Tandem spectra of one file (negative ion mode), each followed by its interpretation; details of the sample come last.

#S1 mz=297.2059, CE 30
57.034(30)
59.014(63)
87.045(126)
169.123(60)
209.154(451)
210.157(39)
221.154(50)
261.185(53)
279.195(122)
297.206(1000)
Fragment formulas: 209.154 C13H21O2-, 87.045 C4H7O2-. The ion is C17H29O4-. Retention 4.1 min.

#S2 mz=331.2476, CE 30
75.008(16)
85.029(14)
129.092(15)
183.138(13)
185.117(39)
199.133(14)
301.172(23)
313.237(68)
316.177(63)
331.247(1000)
Fragments: 313.237 C18H33O4-, 185.117 C10H17O3-, 75.008 C2H3O3-. Likely formula C18H36O5 ([M-H]-, ion C18H35O5-). Class: Fatty Acyls. Retention 4.1 min.

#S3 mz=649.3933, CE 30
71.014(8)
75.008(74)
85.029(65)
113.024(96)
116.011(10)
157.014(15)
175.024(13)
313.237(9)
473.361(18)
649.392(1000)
Fragment formulas: 113.024 C5H5O3-, 75.008 C2H3O3-. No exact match. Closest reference: Olean-12-en-28-oic acid, 3-(beta-D-glucopyranuronosyloxy)-23-hydroxy-, (3beta,5xi,9xi,18xi)-, CC1(C)CCC2(C(=O)O)CCC3(C)C(=CCC4C5(C)CCC(OC6OC(C(=O)O)C(O)C(O)C6O)C(C)(CO)C5CCC43C)C2C1 ([M-H]- 647.3801), shifted by +2.0157 (+H2). Formula C36H58O10, [M-H]-. The link is tentative. Retention 4.1 min.

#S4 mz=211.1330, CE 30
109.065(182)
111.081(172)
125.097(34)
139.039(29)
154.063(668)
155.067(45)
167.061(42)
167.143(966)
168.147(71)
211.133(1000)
Fragment formulas: 167.143 C11H19O-, 111.081 C7H11O-, 109.065 C7H9O-. The ion is C12H19O3-. Retention 4.1 min.

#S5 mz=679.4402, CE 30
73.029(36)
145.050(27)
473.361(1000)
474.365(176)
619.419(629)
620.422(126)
Fragment formulas: 619.419 C36H59O8-, 473.361 C30H49O4-. Likely formula C36H60O8 ([M+CH3COO]-, ion C38H63O10-). Retention 4.1 min.
Structure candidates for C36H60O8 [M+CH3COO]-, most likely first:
- CC1OC(OC2CC(C)(CO)CC3C4=CCC5C6(C)CCC(O)C(C)(CO)C6CCC5(C)C4(C)CCC23C)C(O)C(O)C1O: 12%
- none of these: 88%

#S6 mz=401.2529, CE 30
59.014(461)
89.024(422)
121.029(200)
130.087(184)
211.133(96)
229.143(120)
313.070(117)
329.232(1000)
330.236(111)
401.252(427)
Fragment formulas: 329.232 C18H33O5-, 229.143 C12H21O4-, 211.133 C12H19O3-, 121.029 C7H5O2-, 89.024 C3H5O3-, 59.014 C2H3O2-. Best ion formula, uncertain: C21H37O7-. Retention 4.1 min.

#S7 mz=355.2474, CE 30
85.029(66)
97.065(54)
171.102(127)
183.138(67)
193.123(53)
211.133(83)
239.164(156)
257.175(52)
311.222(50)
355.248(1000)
Main product ions: 239.164 C14H23O3-, 211.133 C12H19O3-, 183.138 C11H19O2-, 171.102 C9H15O3-. Likely formula C20H36O5 ([M-H]-, ion C20H35O5-). Retention 4.1 min.

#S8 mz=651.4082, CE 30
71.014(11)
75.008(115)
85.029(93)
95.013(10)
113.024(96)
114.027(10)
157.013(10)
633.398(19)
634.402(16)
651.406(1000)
Peaks explained: 113.024 C5H5O3-, 75.008 C2H3O3-. Likely formula C36H60O10 ([M-H]-, ion C36H59O10-). Retention 4.1 min.

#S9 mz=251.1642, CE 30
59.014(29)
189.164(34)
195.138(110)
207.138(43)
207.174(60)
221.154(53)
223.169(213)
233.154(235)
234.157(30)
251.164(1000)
Main product ions: 233.154 C15H21O2-, 223.169 C14H23O2-, 195.138 C12H19O2-. The ion is C15H23O3-. Retention 4.1 min.

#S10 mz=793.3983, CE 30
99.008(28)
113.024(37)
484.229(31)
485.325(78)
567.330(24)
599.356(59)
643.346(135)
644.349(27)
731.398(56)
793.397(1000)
Assigned ions: 643.346 C36H51O10-, 485.325 C30H45O5-. Likely formula C41H62O15 ([M-H]-, ion C41H61O15-). Retention 4.1 min.

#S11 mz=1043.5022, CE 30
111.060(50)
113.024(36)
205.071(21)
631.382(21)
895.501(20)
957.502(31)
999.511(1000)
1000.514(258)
Likely formula C51H80O22 ([M-H]-, ion C51H79O22-). Retention 4.1 min.

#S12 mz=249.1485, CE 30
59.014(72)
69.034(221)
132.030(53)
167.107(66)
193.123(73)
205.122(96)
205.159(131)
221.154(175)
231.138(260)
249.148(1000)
Fragments: 231.138 C15H19O2-, 221.154 C14H21O2-, 205.159 C14H21O-, 205.122 C13H17O2-, 193.123 C12H17O2-, 69.034 C4H5O-. The ion is C15H21O3-. Retention 4.1 min.

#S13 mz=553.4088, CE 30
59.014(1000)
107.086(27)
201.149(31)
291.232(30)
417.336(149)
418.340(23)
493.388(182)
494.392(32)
Main product ions: 493.388 C30H53O5-, 59.014 C2H3O2-. Best ion formula, uncertain: C32H57O7-. Retention 4.1 min.

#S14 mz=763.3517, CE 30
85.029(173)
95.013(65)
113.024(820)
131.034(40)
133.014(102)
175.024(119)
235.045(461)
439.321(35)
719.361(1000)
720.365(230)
Peaks explained: 719.361 C38H55O13-, 235.045 C8H11O8-, 175.024 C6H7O6-, 133.014 C4H5O5-, 113.024 C5H5O3-, 85.029 C4H5O2-. Likely formula C39H56O15 ([M-H]-, ion C39H55O15-). Retention 4.2 min.

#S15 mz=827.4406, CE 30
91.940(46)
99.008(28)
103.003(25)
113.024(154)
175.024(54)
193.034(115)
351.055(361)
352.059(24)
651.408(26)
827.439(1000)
Peaks explained: 651.408 C36H59O10-, 351.055 C12H15O12-, 193.034 C6H9O7-, 175.024 C6H7O6-, 113.024 C5H5O3-, 99.008 C4H3O3-. Likely formula C42H68O16 ([M-H]-, ion C42H67O16-). Retention 4.2 min.

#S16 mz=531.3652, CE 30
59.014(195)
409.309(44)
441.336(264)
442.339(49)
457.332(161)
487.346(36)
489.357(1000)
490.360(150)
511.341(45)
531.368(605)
Main product ions: 489.357 C30H49O5-, 441.336 C29H45O3-. The ion is C32H51O6-. Retention 4.2 min.

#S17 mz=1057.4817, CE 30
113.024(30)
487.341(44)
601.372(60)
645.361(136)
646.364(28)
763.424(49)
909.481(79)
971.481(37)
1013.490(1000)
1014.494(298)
Peaks explained: 1013.490 C50H77O21-, 909.481 C47H73O17-, 645.361 C36H53O10-. The ion is C51H77O23-. Retention 4.2 min.

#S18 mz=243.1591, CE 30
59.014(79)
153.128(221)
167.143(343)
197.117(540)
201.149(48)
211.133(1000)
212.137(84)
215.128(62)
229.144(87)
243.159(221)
Assigned ions: 229.144 C12H21O4-, 211.133 C12H19O3-, 197.117 C11H17O3-, 167.143 C11H19O-, 153.128 C10H17O-, 59.014 C2H3O2-. The ion is C13H23O4-. Retention 4.2 min.

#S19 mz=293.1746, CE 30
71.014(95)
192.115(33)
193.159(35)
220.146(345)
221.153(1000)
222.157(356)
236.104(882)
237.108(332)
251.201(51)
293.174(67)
Unknown. Retention 4.2 min.

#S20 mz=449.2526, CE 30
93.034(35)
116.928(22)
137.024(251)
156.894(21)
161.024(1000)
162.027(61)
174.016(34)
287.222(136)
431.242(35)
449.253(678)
Likely formula C25H38O7 ([M-H]-, ion C25H37O7-). Retention 4.2 min.

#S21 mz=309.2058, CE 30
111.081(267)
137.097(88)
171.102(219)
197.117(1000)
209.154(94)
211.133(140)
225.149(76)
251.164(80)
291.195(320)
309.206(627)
Main product ions: 291.195 C18H27O3-, 197.117 C11H17O3-, 171.102 C9H15O3-, 111.081 C7H11O-. The ion is C18H29O4-. Retention 4.2 min.

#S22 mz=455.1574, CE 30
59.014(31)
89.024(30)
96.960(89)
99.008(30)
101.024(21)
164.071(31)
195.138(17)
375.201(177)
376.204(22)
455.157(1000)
Likely formula C18H32O11S ([M-H]-, ion C18H31O11S-). Class: Fatty Acyls. Retention 4.2 min.

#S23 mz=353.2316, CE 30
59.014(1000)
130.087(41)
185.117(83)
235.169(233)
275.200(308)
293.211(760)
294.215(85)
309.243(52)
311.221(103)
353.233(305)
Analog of 5-(4-acetyloxy-3-hydroxy-2,5,5,8a-tetramethyl-3,4,4a,6,7,8-hexahydronaphthalen-1-yl)-3-methylpentanoic acid (CC(=O)OC1C(O)C(C)=C(CCC(C)CC(=O)O)C2(C)CCCC(C)(C)C12); mass difference -26.0157, -C2H2. Formula C20H34O5, [M-H]-. The scaffold is a hypothesis. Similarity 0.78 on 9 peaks. Retention 4.2 min.

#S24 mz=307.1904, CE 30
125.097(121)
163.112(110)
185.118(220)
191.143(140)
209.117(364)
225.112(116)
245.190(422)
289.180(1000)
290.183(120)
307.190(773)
Fragment formulas: 289.180 C18H25O3-, 245.190 C17H25O-, 209.117 C12H17O3-, 185.118 C10H17O3-. The ion is C18H27O4-. Retention 4.2 min.

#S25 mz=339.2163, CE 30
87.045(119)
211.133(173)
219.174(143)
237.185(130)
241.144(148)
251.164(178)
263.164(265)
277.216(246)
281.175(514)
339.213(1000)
Not annotated. Retention 4.2 min.

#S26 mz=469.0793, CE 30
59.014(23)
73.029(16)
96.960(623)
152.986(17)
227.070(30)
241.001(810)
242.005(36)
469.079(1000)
Likely formula C20H22O11S ([M-H]-, ion C20H21O11S-). Retention 4.3 min.

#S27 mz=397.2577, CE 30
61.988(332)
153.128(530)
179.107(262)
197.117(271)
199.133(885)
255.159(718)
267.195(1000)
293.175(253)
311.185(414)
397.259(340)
The ion is C22H37O6-. Retention 4.3 min.

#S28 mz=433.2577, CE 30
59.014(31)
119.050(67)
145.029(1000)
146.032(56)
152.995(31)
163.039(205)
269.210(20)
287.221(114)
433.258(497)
Peaks explained: 287.221 C16H31O4-, 163.039 C9H7O3-, 145.029 C9H5O2-. Likely formula C25H38O6 ([M-H]-, ion C25H37O6-). Retention 4.3 min.
Structure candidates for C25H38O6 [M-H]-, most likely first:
- O=C(O)CCCCCCCC(O)CCCCCCCOC(=O)C=Cc1ccc(O)cc1 (in silico): 4%
- O=C(O)CCCCCCCCC(O)CCCCCCOC(=O)C=Cc1ccc(O)cc1 (in silico): 4%
- O=C(O)CCCCCCCCC(CCCCCCO)OC(=O)C=Cc1ccc(O)cc1 (in silico): 3%
- none of these: 89%

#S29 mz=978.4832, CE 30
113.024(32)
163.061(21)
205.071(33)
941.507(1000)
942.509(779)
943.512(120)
Unassigned. Retention 4.3 min.

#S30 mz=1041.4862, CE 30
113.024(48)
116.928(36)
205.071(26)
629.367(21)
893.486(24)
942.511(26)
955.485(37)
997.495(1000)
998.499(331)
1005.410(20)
Fragment formulas: 997.495 C50H77O20-, 113.024 C5H5O3-. Likely formula C51H78O22 ([M-H]-, ion C51H77O22-). Retention 4.4 min.

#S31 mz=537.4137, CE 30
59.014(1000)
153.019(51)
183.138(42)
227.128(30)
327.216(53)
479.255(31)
Main product ions: 327.216 C18H31O5-, 59.014 C2H3O2-. Formula only (level 4): ion C32H57O6-; adduct uncertain. Retention 4.4 min.

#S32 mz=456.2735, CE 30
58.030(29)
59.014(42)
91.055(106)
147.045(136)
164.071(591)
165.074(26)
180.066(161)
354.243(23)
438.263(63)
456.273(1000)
Peaks explained: 180.066 C9H10NO3-, 164.071 C9H10NO2-, 147.045 C9H7O2-. Likely formula C27H39NO5 ([M-H]-, ion C27H38NO5-). Class: Carboxylic acids and derivatives. Retention 4.4 min.

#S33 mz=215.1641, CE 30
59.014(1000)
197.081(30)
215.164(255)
The ion is C12H23O3-. Retention 4.5 min.

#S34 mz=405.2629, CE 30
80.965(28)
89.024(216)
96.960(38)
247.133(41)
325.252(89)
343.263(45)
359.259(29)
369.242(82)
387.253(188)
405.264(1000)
Peaks explained: 387.253 C24H35O4-, 369.242 C24H33O3-, 343.263 C23H35O2-, 325.252 C23H33O-, 247.133 C15H19O3-, 89.024 C3H5O3-. The ion is C24H37O5-. Retention 4.5 min.

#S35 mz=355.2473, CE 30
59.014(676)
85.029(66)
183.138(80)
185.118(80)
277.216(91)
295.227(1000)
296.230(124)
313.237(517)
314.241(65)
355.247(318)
Fragments: 313.237 C18H33O4-, 295.227 C18H31O3-, 277.216 C18H29O2-, 59.014 C2H3O2-. The ion is C20H35O5-. Retention 4.5 min.

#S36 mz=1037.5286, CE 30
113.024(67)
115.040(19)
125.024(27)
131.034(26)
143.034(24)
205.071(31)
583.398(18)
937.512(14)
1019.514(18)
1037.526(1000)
Fragments: 205.071 C8H13O6-, 125.024 C6H5O3-, 113.024 C5H5O3-. Likely formula C53H82O20 ([M-H]-, ion C53H81O20-). Retention 4.5 min.
Structure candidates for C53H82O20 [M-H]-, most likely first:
- 3-Rha(1-2)Ara(1-2)GluA-22-DDMP Soyasaponenol B (NMR), CC1=C(O)C(=O)CC(OC2CC(C)(C)CC3C4=CCC5C6(C)CCC(OC7OC(C(=O)O)C(O)C(O)C7OC7OCC(O)C(O)C7OC7OC(C)C(O)C(O)C7O)C(C)(CO)C6CCC5(C)C4(C)CCC23C)O1: 25%
- none of these: 75%

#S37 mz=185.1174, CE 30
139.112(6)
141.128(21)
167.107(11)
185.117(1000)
Fragments: 167.107 C10H15O2-, 141.128 C9H17O-. The ion is C10H17O3-. Possibly formed in the source. Retention 4.6 min.

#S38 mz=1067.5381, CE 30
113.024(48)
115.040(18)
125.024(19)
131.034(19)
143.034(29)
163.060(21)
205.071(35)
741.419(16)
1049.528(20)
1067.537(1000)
Fragment formulas: 1049.528 C54H81O20-, 205.071 C8H13O6-, 163.060 C6H11O5-, 143.034 C6H7O4-, 131.034 C5H7O4-, 113.024 C5H5O3-. The ion is C54H83O21-. Retention 4.6 min.

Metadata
Organism or sample type: Medicago sativa (alfalfa silage)
Acquired on: Thermo Orbitrap Exploris 120
Method: negative mode
Treatment: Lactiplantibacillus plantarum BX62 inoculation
Material: alfalfa silage
Sample: sample source: BX62 Silage; factor: BX62 inoculation; chromatography: Reversed phase; Phenomenex Kinetex HILIC (50 x 2.1 mm, 2.6 μm)
Study: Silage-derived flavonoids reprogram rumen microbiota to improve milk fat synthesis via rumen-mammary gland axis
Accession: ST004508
